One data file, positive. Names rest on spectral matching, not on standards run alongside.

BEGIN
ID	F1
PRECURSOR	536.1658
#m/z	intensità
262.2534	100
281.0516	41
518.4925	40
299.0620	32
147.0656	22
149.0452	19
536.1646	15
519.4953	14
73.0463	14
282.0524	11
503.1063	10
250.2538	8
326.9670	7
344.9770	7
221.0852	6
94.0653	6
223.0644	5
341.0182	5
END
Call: Unassigned. It comes off at 1296 s.

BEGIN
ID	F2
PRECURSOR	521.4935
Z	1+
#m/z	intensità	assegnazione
279.2320	100	C18H31O2+
183.1383	52	C11H19O2+
141.1275	36	C9H17O+
521.4927	32	C34H65O3+ (precursor)
95.0854	21	C7H11+
153.1274	18	C10H17O+
81.0699	17	C6H9+
251.2365	16	C17H31O+
121.1012	14	C9H13+
109.1011	14	C8H13+
135.1176	10	C10H15+
71.0851	6	C5H11+
261.2224	6
67.0539	5	C5H7+
END
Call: C34H65O3+ fits the precursor and fragments; [M+H]+ of C34H64O3. Structure not assigned. It comes off at 1298 s.

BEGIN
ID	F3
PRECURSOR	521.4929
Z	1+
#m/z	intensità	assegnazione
279.2319	100	C18H31O2+
183.1384	42	C11H19O2+
141.1276	26	C9H17O+
521.4932	26	C34H65O3+ (precursor)
95.0853	26	C7H11+
153.1277	24	C10H17O+
81.0696	18	C6H9+
251.2372	17	C17H31O+
121.1010	13	C9H13+
135.1171	11	C10H15+
97.0644	5	C6H9O+
149.1324	4
145.1010	4
END
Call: Precursor ion composition C34H65O3+; no structure assigned. It comes off at 1299 s.

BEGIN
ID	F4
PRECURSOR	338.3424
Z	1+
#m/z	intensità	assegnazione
338.3419	100	C22H44NO+ (precursor)
83.0851	21	C6H11+
321.3158	20	C22H41O+
97.1010	17	C7H13+
95.0852	10	C7H11+
100.0757	9	C5H10NO+
303.3051	9	C22H39+
81.0697	8	C6H9+
69.0691	8	C5H9+
121.1010	7	C9H13+
109.1011	7	C8H13+
135.1171	6	C10H15+
86.0595	4
149.1329	4	C11H17+
125.0962	3
139.1118	3
156.1381	3
226.2165	2
END
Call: Tentative: FA 22:1 amide (C22H43NO, [M+H]+). The chain is known only by its carbons and double bonds. (fatty acid amide). It comes off at 1302 s.

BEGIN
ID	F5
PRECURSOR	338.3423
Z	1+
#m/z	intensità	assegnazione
338.3424	100	C22H44NO+ (precursor)
321.3155	19	C22H41O+
83.0852	17	C6H11+
97.1013	13	C7H13+
100.0756	8	C5H10NO+
303.3054	8	C22H39+
81.0695	7	C6H9+
114.0914	7	C6H12NO+
95.0855	7	C7H11+
69.0693	7	C5H9+
109.1013	6	C8H13+
135.1170	5	C10H15+
86.0601	4
125.0960	3
149.1331	3	C11H17+
139.1119	2
198.1866	2
163.1487	2
END
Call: Tentative: FA 22:1 amide (C22H43NO, [M+H]+). Double-bond position and branching are not determined. (fatty acid amide). It comes off at 1303 s.

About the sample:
Organism or sample type: Montastraea cavernosa
MS platform: impact II
Preparation in this study: Syringe samples from corals extracted with solvent; LC-MS/MS on a Bruker impact II QTOF.
Material: coral syringe sample
Health: apparently healthy
Study: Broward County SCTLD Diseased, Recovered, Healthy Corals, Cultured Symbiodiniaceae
